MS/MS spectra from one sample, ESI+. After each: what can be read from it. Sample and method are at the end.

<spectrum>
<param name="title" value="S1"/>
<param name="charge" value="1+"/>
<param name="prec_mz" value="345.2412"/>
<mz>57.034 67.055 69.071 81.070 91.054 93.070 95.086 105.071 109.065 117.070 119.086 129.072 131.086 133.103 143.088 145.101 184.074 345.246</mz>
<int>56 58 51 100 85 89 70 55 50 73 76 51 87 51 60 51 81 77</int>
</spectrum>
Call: Level 3: related to the [M+Na]+ ion of 14-(hydroxymethyl)-5,9-dimethyltetracyclo[11.2.1.0,.0,]hexadecan-5-ol, CC1(O)CCCC2(C)C1CCC13CC(CO)C(CCC12)C3, with +CH2O (+30.0106 Da). (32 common, 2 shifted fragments) Formula C20H34O3, [M+Na]+. The scaffold is a hypothesis. RT 323 s.
Peak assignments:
  m/z 145.101 C11H13+
  m/z 131.086 C10H11+
  m/z 119.086 C9H11+
  m/z 117.070 C9H9+
  m/z 109.065 C7H9O+
  m/z 95.086 C7H11+
  m/z 93.070 C7H9+
  m/z 91.054 C7H7+
  m/z 81.070 C6H9+
  m/z 69.071 C5H9+
  m/z 67.055 C5H7+

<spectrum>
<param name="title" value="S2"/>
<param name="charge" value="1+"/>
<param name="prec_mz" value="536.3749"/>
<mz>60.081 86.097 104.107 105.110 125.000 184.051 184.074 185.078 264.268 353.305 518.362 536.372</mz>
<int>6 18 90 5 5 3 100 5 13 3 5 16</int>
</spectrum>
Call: Likely formula C27H54NO7P ([M+H]+, ion C27H55NO7P+). Class: Glycerophospholipids. RT 325 s.
Ranked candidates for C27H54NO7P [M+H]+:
  CCCCCCC1CC1CCCCCCCCCC(=O)OCC(O)COP(=O)([O-])OCC[N+](C)(C)C (0.13)
  something else (0.87)
Peak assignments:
  m/z 536.372 C27H55NO7P+ (precursor)
  m/z 518.362 C27H53NO6P+ loss of H2O
  m/z 264.268 C18H34N+
  m/z 184.074 C5H15NO4P+
  m/z 125.000 C2H6O4P+
  m/z 104.107 C5H14NO+
  m/z 86.097 C5H12N+
  m/z 60.081 C3H10N+

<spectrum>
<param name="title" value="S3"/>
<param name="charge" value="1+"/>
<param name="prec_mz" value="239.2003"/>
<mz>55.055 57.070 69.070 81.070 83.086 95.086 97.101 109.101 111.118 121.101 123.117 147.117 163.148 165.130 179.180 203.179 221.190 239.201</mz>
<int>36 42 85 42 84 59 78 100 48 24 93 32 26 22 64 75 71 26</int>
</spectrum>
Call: Composition C15H27O2+; not identified further. RT 325 s.
Peak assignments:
  m/z 239.201 C15H27O2+ (precursor)
  m/z 221.190 C15H25O+ loss of H2O
  m/z 203.179 C15H23+ loss of 2 H2O
  m/z 179.180 C13H23+ loss of C2H4O2
  m/z 163.148 C12H19+ loss of C3H8O2
  m/z 123.117 C9H15+
  m/z 121.101 C9H13+
  m/z 111.118 C8H15+
  m/z 109.101 C8H13+
  m/z 97.101 C7H13+
  m/z 95.086 C7H11+
  m/z 83.086 C6H11+
  m/z 81.070 C6H9+
  m/z 69.070 C5H9+
  m/z 57.070 C4H9+
  m/z 55.055 C4H7+

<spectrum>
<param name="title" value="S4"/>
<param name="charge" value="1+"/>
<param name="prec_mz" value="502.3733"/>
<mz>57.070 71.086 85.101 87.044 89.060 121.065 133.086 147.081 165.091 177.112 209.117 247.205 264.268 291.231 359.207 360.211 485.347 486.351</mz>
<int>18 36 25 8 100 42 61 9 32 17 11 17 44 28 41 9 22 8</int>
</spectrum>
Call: Composition C27H52NO7+; not identified further. RT 328 s.
Peak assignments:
  m/z 485.347 C27H49O7+ loss of NH3
  m/z 359.207 C18H31O7+
  m/z 264.268 C18H34N+
  m/z 247.205 C17H27O+
  m/z 209.117 C12H17O3+
  m/z 165.091 C10H13O2+
  m/z 147.081 C10H11O+
  m/z 121.065 C8H9O+
  m/z 87.044 C4H7O2+
  m/z 85.101 C6H13+
  m/z 71.086 C5H11+
  m/z 57.070 C4H9+

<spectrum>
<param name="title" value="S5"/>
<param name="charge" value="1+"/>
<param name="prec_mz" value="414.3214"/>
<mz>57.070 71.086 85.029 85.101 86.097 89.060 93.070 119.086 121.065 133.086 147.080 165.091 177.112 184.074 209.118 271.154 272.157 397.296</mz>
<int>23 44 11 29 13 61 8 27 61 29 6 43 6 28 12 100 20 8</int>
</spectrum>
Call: Composition C23H44NO5+; not identified further. RT 329 s.
Peak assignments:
  m/z 397.296 C23H41O5+ loss of NH3
  m/z 271.154 C14H23O5+
  m/z 209.118 C12H17O3+
  m/z 184.074 C9H12O4+•
  m/z 165.091 C10H13O2+
  m/z 147.080 C10H11O+
  m/z 121.065 C8H9O+
  m/z 119.086 C9H11+
  m/z 93.070 C7H9+
  m/z 85.101 C6H13+
  m/z 85.029 C4H5O2+
  m/z 71.086 C5H11+
  m/z 57.070 C4H9+

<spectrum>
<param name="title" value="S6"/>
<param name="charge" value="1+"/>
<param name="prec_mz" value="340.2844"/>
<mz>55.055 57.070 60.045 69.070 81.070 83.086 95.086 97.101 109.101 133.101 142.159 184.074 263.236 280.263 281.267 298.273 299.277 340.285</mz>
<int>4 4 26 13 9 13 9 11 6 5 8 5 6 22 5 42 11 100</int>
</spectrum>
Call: Likely formula C20H37NO3 ([M+H]+, ion C20H38NO3+). Class: Fatty Acyls. RT 333 s.
Peak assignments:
  m/z 340.285 C20H38NO3+ (precursor)
  m/z 298.273 C18H36NO2+ loss of C2H2O
  m/z 280.263 C18H34NO+ loss of C2H4O2
  m/z 263.236 C18H31O+ loss of C2H7NO2
  m/z 142.159 C9H20N+
  m/z 133.101 C10H13+
  m/z 109.101 C8H13+
  m/z 97.101 C7H13+
  m/z 95.086 C7H11+
  m/z 83.086 C6H11+
  m/z 81.070 C6H9+
  m/z 69.070 C5H9+
  m/z 60.045 C2H6NO+
  m/z 57.070 C4H9+
  m/z 55.055 C4H7+

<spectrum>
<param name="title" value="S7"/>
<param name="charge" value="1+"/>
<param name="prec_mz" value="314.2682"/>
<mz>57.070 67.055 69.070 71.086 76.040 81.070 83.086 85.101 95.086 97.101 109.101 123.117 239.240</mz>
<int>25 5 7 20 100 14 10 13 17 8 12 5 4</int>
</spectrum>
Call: Level 2: N-palmitoylglycine | C18H35NO3 | [M+H]+ | CCCCCCCCCCCCCCCC(=O)NCC(=O)O Branching and double-bond position are not determined by this spectrum. (Organic acids and derivatives / Carboxylic acids and derivatives). RT 335 s.
Peak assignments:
  m/z 123.117 C9H15+
  m/z 109.101 C8H13+
  m/z 97.101 C7H13+
  m/z 95.086 C7H11+
  m/z 85.101 C6H13+
  m/z 83.086 C6H11+
  m/z 81.070 C6H9+
  m/z 76.040 C2H6NO2+
  m/z 71.086 C5H11+
  m/z 69.070 C5H9+
  m/z 67.055 C5H7+
  m/z 57.070 C4H9+

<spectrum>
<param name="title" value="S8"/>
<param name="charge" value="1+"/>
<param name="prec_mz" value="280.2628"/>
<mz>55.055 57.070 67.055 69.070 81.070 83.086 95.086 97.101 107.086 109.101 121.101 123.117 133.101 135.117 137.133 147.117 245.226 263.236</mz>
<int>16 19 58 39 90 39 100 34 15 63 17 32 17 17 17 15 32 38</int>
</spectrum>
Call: Composition C18H34NO+; not identified further. Class: Fatty Acyls. RT 336 s.
Peak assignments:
  m/z 263.236 C18H31O+ loss of NH3
  m/z 245.226 C18H29+ loss of H2O + NH3
  m/z 147.117 C11H15+
  m/z 137.133 C10H17+
  m/z 135.117 C10H15+
  m/z 133.101 C10H13+
  m/z 123.117 C9H15+
  m/z 121.101 C9H13+
  m/z 109.101 C8H13+
  m/z 107.086 C8H11+
  m/z 97.101 C7H13+
  m/z 95.086 C7H11+
  m/z 83.086 C6H11+
  m/z 81.070 C6H9+
  m/z 69.070 C5H9+
  m/z 67.055 C5H7+
  m/z 57.070 C4H9+
  m/z 55.055 C4H7+

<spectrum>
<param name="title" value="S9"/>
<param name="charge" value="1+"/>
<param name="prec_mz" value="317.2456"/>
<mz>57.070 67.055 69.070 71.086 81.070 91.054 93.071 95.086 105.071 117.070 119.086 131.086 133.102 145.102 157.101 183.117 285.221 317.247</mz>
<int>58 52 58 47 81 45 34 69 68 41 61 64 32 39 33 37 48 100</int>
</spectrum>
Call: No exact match. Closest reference: FA 20:4;O ([M+H-H2O]+ 303.2319), shifted by +14.0157 (+CH2). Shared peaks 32, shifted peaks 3. Ion formula C21H33O2+. Most simply one more CH2 (methylated form or homolog), position undetermined. Treat the relationship as a lead only. RT 336 s.
Peak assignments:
  m/z 317.247 C21H33O2+ (precursor)
  m/z 285.221 C20H29O+ loss of CH4O
  m/z 157.101 C12H13+
  m/z 145.102 C11H13+
  m/z 133.102 C10H13+
  m/z 131.086 C10H11+
  m/z 119.086 C9H11+
  m/z 117.070 C9H9+
  m/z 105.071 C8H9+
  m/z 95.086 C7H11+
  m/z 93.071 C7H9+
  m/z 91.054 C7H7+
  m/z 81.070 C6H9+
  m/z 71.086 C5H11+
  m/z 69.070 C5H9+
  m/z 67.055 C5H7+
  m/z 57.070 C4H9+

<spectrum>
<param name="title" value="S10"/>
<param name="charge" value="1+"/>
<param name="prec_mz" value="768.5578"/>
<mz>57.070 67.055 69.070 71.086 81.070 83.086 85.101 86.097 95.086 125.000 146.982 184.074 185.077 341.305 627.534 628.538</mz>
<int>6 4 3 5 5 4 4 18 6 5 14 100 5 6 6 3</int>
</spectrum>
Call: Composition C43H79NO8P+; not identified further. Class: Glycerophospholipids. RT 339 s.
Peak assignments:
  m/z 627.534 C41H71O4+
  m/z 341.305 C21H41O3+
  m/z 184.074 C5H15NO4P+
  m/z 125.000 C2H6O4P+
  m/z 95.086 C7H11+
  m/z 86.097 C5H12N+
  m/z 81.070 C6H9+
  m/z 71.086 C5H11+
  m/z 57.070 C4H9+

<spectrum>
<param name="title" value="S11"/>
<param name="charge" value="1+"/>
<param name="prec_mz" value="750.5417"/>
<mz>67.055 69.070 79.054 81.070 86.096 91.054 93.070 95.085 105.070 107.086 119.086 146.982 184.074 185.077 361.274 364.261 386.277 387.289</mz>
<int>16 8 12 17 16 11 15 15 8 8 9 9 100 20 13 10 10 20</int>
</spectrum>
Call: Composition C43H77NO7P+; not identified further. Class: Glycerophospholipids. RT 342 s.
Peak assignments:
  m/z 387.289 C25H39O3+
  m/z 364.261 C18H39NO4P+
  m/z 361.274 C23H37O3+
  m/z 184.074 C5H15NO4P+
  m/z 119.086 C9H11+
  m/z 107.086 C8H11+
  m/z 105.070 C8H9+
  m/z 95.085 C7H11+
  m/z 93.070 C7H9+
  m/z 91.054 C7H7+
  m/z 86.096 C5H12N+
  m/z 81.070 C6H9+
  m/z 79.054 C6H7+
  m/z 69.070 C5H9+
  m/z 67.055 C5H7+

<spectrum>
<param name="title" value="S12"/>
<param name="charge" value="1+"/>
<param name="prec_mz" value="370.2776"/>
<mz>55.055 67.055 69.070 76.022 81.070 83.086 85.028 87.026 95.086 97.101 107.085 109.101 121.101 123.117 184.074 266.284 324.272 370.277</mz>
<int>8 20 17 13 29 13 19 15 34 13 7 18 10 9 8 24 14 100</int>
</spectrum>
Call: Tentative composition C21H40NO2S+. RT 343 s.
Ranked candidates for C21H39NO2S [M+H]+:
  CCCCCCCCC=CCCCCCCCC1NC(C(=O)O)CS1 (in silico) (0.16)
  something else (0.84)
Peak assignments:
  m/z 370.277 C21H40NO2S+ (precursor)
  m/z 324.272 C20H38NS+ loss of CH2O2
  m/z 266.284 C18H36N+
  m/z 123.117 C9H15+
  m/z 121.101 C9H13+
  m/z 109.101 C8H13+
  m/z 107.085 C8H11+
  m/z 97.101 C7H13+
  m/z 95.086 C7H11+
  m/z 87.026 C4H7S+
  m/z 85.028 C4H5O2+
  m/z 83.086 C6H11+
  m/z 81.070 C6H9+
  m/z 76.022 C2H6NS+
  m/z 69.070 C5H9+
  m/z 67.055 C5H7+
  m/z 55.055 C4H7+

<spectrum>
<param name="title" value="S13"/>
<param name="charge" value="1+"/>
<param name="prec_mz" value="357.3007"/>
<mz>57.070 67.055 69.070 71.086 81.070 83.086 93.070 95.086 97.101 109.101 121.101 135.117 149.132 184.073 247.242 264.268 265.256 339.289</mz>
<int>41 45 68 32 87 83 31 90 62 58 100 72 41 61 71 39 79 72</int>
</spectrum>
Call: C21H40O4, seen as [M+H]+: MG 18:1. Belongs to monoacylglycerol. RT 345 s.
Peak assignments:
  m/z 339.289 C21H39O3+ loss of H2O
  m/z 247.242 C18H31+
  m/z 149.132 C11H17+
  m/z 135.117 C10H15+
  m/z 121.101 C9H13+
  m/z 109.101 C8H13+
  m/z 97.101 C7H13+
  m/z 95.086 C7H11+
  m/z 93.070 C7H9+
  m/z 83.086 C6H11+
  m/z 81.070 C6H9+
  m/z 71.086 C5H11+
  m/z 69.070 C5H9+
  m/z 67.055 C5H7+
  m/z 57.070 C4H9+

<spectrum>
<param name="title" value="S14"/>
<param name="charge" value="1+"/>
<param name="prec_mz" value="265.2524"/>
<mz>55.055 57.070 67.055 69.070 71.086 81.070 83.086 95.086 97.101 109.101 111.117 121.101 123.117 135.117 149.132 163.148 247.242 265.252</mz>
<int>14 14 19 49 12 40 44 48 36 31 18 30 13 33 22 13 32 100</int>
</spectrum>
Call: Composition C18H33O+; not identified further. Class: Fatty Acyls. RT 352 s.
Peak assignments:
  m/z 265.252 C18H33O+ (precursor)
  m/z 247.242 C18H31+ loss of H2O
  m/z 163.148 C12H19+
  m/z 149.132 C11H17+
  m/z 135.117 C10H15+
  m/z 123.117 C9H15+
  m/z 121.101 C9H13+
  m/z 111.117 C8H15+
  m/z 109.101 C8H13+
  m/z 97.101 C7H13+
  m/z 95.086 C7H11+
  m/z 83.086 C6H11+
  m/z 81.070 C6H9+
  m/z 71.086 C5H11+
  m/z 69.070 C5H9+
  m/z 67.055 C5H7+
  m/z 57.070 C4H9+
  m/z 55.055 C4H7+

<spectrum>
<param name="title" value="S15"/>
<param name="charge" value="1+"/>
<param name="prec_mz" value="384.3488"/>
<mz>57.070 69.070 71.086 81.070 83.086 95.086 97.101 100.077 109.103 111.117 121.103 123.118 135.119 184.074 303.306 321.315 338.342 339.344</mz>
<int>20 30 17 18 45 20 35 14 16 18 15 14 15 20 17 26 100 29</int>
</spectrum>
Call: Likely formula C23H45NO3 ([M+H]+, ion C23H46NO3+). RT 353 s.
Peak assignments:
  m/z 338.342 C22H44NO+ loss of CH2O2
  m/z 321.315 C22H41O+ loss of CH5NO2
  m/z 303.306 C22H39+ loss of CH7NO3
  m/z 111.117 C8H15+
  m/z 100.077 C5H10NO+
  m/z 97.101 C7H13+
  m/z 95.086 C7H11+
  m/z 83.086 C6H11+
  m/z 81.070 C6H9+
  m/z 71.086 C5H11+
  m/z 69.070 C5H9+
  m/z 57.070 C4H9+

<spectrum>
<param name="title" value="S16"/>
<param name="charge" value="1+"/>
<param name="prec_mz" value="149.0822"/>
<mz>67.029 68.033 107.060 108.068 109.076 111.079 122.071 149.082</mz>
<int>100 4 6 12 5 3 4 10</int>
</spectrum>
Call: Composition C7H9N4+; not identified further. RT 445 s.
Peak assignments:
  m/z 149.082 C7H9N4+ (precursor)
  m/z 122.071 C6H8N3+ loss of HCN
  m/z 109.076 C6H9N2+ loss of CN2
  m/z 108.068 C6H8N2+•
  m/z 107.060 C6H7N2+ loss of CH2N2
  m/z 67.029 C3H3N2+ loss of C4H6N2

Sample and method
Organism: Mus musculus
Acquired on: Q-Exactive
Preparation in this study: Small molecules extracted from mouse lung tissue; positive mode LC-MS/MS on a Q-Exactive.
Medium: high-fat diet
Setting: On counter
Material: lung tissue
Latitude and longitude as deposited: 32.84 N, 117.26 W
Treatment: air control
Genotype: LDLR knockout
Method: positive mode LC-MS/MS, Q-Exactive
Time: 6 weeks
Dataset: Mouse Lung Tissue Extract
Repository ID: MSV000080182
